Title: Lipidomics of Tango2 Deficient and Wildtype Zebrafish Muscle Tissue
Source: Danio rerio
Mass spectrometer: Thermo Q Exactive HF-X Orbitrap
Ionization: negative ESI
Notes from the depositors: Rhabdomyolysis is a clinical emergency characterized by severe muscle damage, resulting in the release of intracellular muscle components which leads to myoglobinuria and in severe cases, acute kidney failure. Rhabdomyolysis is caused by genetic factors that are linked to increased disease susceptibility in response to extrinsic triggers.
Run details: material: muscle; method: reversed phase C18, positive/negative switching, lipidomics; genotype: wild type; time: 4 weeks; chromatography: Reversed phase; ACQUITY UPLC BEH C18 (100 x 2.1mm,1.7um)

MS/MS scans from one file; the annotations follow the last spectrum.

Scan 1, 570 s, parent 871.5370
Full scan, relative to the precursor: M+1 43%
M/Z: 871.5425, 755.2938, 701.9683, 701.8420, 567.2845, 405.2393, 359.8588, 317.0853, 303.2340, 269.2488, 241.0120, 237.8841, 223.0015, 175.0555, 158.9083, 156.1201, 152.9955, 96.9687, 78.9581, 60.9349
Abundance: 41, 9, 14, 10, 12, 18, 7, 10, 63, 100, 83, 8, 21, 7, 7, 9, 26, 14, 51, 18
ion: precursor, -, -, -, -, -, -, -, C20H31O2-, C17H33O2-, C6H10O8P-, -, C6H8O7P-, -, -, -, -, -, -, -
Scan 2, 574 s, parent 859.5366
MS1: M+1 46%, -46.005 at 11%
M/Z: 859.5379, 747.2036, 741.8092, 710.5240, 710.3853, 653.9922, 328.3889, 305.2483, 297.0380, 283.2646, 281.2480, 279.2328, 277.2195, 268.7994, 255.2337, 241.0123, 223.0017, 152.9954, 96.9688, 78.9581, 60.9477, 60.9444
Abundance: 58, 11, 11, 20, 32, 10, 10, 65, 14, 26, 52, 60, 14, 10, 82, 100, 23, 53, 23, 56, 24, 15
ion: precursor, -, -, -, -, -, -, -, -, C18H35O2-, -, -, C18H29O2-, -, C16H31O2-, C6H10O8P-, C6H8O7P-, -, -, -, -, -
Scan 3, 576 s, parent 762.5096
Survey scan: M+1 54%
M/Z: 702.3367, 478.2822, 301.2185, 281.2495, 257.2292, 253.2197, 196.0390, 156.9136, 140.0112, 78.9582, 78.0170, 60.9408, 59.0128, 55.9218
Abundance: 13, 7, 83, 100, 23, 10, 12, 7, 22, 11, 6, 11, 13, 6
ion: -, -, C20H29O2-, C18H33O2-, C19H29-, -, C5H11NO5P-, -, -, -, -, -, -, -
Scan 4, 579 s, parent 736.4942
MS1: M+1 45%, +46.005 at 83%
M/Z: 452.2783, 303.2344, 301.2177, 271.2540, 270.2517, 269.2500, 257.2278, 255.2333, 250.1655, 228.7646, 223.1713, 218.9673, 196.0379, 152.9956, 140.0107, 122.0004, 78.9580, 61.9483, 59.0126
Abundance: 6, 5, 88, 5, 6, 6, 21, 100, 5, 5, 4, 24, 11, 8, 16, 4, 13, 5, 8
ion: -, C20H31O2-, C20H29O2-, -, -, C17H33O2-, C19H29-, C16H31O2-, -, -, C14H23O2-, -, C5H11NO5P-, C3H6O5P-, -, -, -, -, -
Scan 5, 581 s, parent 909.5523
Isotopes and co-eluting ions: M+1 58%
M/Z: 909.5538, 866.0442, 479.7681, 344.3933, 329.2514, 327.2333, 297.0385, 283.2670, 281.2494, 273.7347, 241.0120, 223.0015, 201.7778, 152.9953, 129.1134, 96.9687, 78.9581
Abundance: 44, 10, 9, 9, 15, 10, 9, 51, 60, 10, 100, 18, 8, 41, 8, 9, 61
ion: precursor, -, -, -, C22H33O2-, -, C9H14O9P-, -, C18H33O2-, -, C6H10O8P-, C6H8O7P-, -, -, -, -, -
Scan 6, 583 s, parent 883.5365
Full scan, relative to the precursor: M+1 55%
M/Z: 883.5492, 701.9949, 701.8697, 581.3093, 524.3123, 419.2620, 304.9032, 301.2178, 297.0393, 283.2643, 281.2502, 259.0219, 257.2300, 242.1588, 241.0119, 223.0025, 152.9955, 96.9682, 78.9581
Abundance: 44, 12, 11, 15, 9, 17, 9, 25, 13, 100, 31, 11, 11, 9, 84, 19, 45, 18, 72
ion: -, -, -, -, -, C28H35O3-, -, C20H29O2-, C9H14O9P-, -, C18H33O2-, -, -, -, -, C6H8O7P-, -, -, -
Scan 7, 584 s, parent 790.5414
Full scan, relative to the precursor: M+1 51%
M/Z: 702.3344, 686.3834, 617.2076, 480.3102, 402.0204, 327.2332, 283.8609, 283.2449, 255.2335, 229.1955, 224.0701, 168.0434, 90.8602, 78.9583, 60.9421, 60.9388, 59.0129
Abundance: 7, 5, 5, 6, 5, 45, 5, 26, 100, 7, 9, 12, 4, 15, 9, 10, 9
ion: -, -, -, C23H47NO7P-, -, -, -, C21H31-, C16H31O2-, -, C7H15NO5P-, C4H11NO4P-, -, -, -, -, -
Scan 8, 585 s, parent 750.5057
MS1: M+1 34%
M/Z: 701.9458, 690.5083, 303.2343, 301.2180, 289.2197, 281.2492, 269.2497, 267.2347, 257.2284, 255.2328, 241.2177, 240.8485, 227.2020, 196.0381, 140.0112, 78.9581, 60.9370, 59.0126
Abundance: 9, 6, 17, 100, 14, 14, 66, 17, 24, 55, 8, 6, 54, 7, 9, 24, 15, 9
ion: -, -, C20H31O2-, C20H29O2-, C19H29O2-, C18H33O2-, C17H33O2-, C17H31O2-, C19H29-, -, C15H29O2-, -, C14H27O2-, C5H11NO5P-, -, -, -, -
Scan 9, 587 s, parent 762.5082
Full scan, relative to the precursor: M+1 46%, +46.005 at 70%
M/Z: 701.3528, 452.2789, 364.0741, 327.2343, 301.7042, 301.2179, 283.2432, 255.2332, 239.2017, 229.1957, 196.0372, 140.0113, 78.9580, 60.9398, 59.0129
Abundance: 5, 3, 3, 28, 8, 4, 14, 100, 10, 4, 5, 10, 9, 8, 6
ion: -, -, -, C22H31O2-, -, -, C21H31-, C16H31O2-, -, -, -, -, -, -, -
Scan 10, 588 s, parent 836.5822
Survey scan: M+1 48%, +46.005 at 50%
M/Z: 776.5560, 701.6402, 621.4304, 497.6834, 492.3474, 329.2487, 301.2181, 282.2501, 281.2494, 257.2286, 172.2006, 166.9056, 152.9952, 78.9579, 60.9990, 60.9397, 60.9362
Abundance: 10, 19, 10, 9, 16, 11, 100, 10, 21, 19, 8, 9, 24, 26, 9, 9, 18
ion: -, -, C36H62O6P-, -, C25H51NO6P-, C22H33O2-, C20H29O2-, -, C18H33O2-, C19H29-, -, -, -, -, -, -, -
Scan 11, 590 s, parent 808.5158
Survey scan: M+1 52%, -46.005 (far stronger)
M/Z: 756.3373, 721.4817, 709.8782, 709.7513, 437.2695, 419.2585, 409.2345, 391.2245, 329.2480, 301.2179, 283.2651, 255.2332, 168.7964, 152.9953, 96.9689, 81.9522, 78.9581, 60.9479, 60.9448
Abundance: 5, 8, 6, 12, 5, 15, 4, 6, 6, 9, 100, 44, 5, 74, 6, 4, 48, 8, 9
ion: -, -, -, -, C21H42O7P-, C21H40O6P-, -, -, -, C20H29O2-, C18H35O2-, C16H31O2-, -, -, -, -, -, -, -
Scan 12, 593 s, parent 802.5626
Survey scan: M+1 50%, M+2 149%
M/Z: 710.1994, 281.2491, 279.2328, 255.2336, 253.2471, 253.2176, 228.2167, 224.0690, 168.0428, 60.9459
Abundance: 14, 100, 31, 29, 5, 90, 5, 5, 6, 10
ion: -, C18H33O2-, -, C16H31O2-, -, C16H29O2-, -, -, -, -
Scan 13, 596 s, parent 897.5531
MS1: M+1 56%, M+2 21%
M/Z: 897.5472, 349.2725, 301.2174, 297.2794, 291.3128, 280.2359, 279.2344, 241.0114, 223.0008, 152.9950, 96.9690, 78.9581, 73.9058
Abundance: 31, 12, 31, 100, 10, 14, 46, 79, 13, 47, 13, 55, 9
ion: precursor, -, C20H29O2-, -, -, -, C18H31O2-, -, -, -, -, -, -
Scan 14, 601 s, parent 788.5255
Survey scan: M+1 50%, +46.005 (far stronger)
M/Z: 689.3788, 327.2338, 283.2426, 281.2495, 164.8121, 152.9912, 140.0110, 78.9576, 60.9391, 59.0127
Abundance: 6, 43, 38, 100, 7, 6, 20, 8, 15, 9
ion: -, C22H31O2-, -, C18H33O2-, -, -, -, -, -, -
Scan 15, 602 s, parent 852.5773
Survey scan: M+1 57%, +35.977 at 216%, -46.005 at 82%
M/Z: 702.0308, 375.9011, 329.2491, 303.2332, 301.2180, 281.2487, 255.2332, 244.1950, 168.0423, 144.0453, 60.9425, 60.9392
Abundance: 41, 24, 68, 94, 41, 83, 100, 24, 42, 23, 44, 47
ion: -, -, C22H33O2-, C20H31O2-, C20H29O2-, C18H33O2-, C16H31O2-, -, -, C9H6NO-, -, -
Scan 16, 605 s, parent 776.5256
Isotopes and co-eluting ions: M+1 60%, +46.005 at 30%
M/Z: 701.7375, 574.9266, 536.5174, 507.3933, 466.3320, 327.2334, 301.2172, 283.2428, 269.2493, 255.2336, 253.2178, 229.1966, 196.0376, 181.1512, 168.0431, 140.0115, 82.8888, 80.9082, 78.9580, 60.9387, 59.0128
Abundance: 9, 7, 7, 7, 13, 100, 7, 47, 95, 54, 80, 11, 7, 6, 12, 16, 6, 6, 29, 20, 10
ion: -, -, -, -, C23H49NO6P-, -, -, -, C17H33O2-, C16H31O2-, C16H29O2-, C17H25-, -, -, C4H11NO4P-, C6H4O4-•, -, -, -, -, -
Scan 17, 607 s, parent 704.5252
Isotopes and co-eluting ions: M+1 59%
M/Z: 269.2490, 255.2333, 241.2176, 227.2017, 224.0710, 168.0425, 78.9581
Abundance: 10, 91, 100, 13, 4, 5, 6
ion: C17H33O2-, C16H31O2-, C15H29O2-, -, -, -, -
Scan 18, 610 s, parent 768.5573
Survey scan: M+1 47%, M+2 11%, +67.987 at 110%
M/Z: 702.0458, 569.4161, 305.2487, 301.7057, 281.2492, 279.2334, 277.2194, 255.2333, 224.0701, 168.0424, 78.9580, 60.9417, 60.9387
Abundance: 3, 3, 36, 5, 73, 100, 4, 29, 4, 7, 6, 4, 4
ion: -, -, -, -, C18H33O2-, C18H31O2-, C18H29O2-, C16H31O2-, C7H15NO5P-, -, -, -, -
Scan 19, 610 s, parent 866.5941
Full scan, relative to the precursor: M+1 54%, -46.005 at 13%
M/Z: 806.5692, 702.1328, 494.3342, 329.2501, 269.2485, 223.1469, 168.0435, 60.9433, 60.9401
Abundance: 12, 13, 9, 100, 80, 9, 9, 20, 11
ion: -, -, -, C22H33O2-, -, C10H24O3P-, C4H11NO4P-, -, -
Scan 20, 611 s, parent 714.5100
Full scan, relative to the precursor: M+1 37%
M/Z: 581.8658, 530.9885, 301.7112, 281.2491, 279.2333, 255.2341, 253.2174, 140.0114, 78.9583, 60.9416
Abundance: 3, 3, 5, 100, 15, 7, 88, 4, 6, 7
ion: -, -, -, C18H33O2-, C18H31O2-, C16H31O2-, C16H29O2-, -, -, -

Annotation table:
1 (871.5370): Head-group and chain ions give phosphatidylinositol: PI 17:0_20:4, C46H81O13P, [M-H]-. Chain lengths come from the fragments; sn-positions and double-bond positions are open.
2 (859.5366): Lipid: PI 36:3 (C45H81O13P, [M-H]-).
3 (762.5096): Lipid: PE 18:1_20:5 (C43H74NO8P, [M-H]-).
4 (736.4942): PE 16:0_20:5, C41H72NO8P, [M-H]-; phosphatidylethanolamine by its class-specific fragments.
5 (909.5523): Level 3: PI 40:6 | C49H83O13P | [M-H]-.
6 (883.5365): Lipid: PI 18:0_20:5 (C47H81O13P, [M-H]-).
7 (790.5414): Ion C45H77NO8P-, likely [M-H]- of C45H78NO8P; structure open. Estimated probability 0.97.
Possible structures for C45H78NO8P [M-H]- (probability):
- PE-NMe2(16:0/22:6(4Z,7Z,10Z,13Z,16Z,19Z)), CCC=CCC=CCC=CCC=CCC=CCC=CCCC(=O)OC(COC(=O)CCCCCCCCCCCCCCC)COP(=O)(O)OCCN(C)C (0.22)
- PE-NMe2(22:6(4Z,7Z,10Z,13Z,16Z,19Z)/16:0), CCC=CCC=CCC=CCC=CCC=CCC=CCCC(=O)OCC(COP(=O)(O)OCCN(C)C)OC(=O)CCCCCCCCCCCCCCC (0.17)
- not listed (0.61)
8 (750.5057): [M-H]- of PE 17:0_20:5, C42H74NO8P (rule-based lipid annotation). Chain lengths come from the fragments; sn-positions and double-bond positions are open.
9 (762.5082): [M-H]- of PE 16:0_22:6, C43H74NO8P (rule-based lipid annotation).
10 (836.5822): [M+HCOO]- of PC O-38:6, C46H82NO7P. Estimated probability 0.97.
11 (808.5158): [M-H]- of PS 38:5, C44H76NO10P (rule-based lipid annotation).
12 (802.5626): Ion C43H81NO10P-, likely [M+HCOO]- of C42H80NO8P; structure open. Estimated probability 0.94.
13 (897.5531): Head-group and chain ions give phosphatidylinositol: PI 19:0_20:5, C48H83O13P, [M-H]-.
14 (788.5255): phosphatidylethanolamine; PE 18:1_22:6; C45H76NO8P; [M-H]-.
15 (852.5773): The ion is C47H83NO10P-. Estimated probability 0.97.
16 (776.5256): Head-group and chain ions give phosphatidylethanolamine: PE 17:0_22:6, C44H76NO8P, [M-H]-.
17 (704.5252): Ion C38H75NO8P-, likely [M-H]- of C38H76NO8P; structure open. Estimated probability 0.99.
Possible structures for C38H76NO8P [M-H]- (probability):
- PE-NMe2(16:0/15:0), CCCCCCCCCCCCCCCC(=O)OCC(COP(=O)(O)OCCN(C)C)OC(=O)CCCCCCCCCCCCCC (0.13)
- not listed (0.87)
18 (768.5573): [M-H]- of PE 38:3, C43H80NO8P.
19 (866.5941): Head-group and chain ions give phosphatidylcholine: PC 17:0_22:5, C47H84NO8P, [M+HCOO]-.
20 (714.5100): Level 3: PE 16:1_18:1 | C39H74NO8P | [M-H]-. Double-bond positions are not determined.
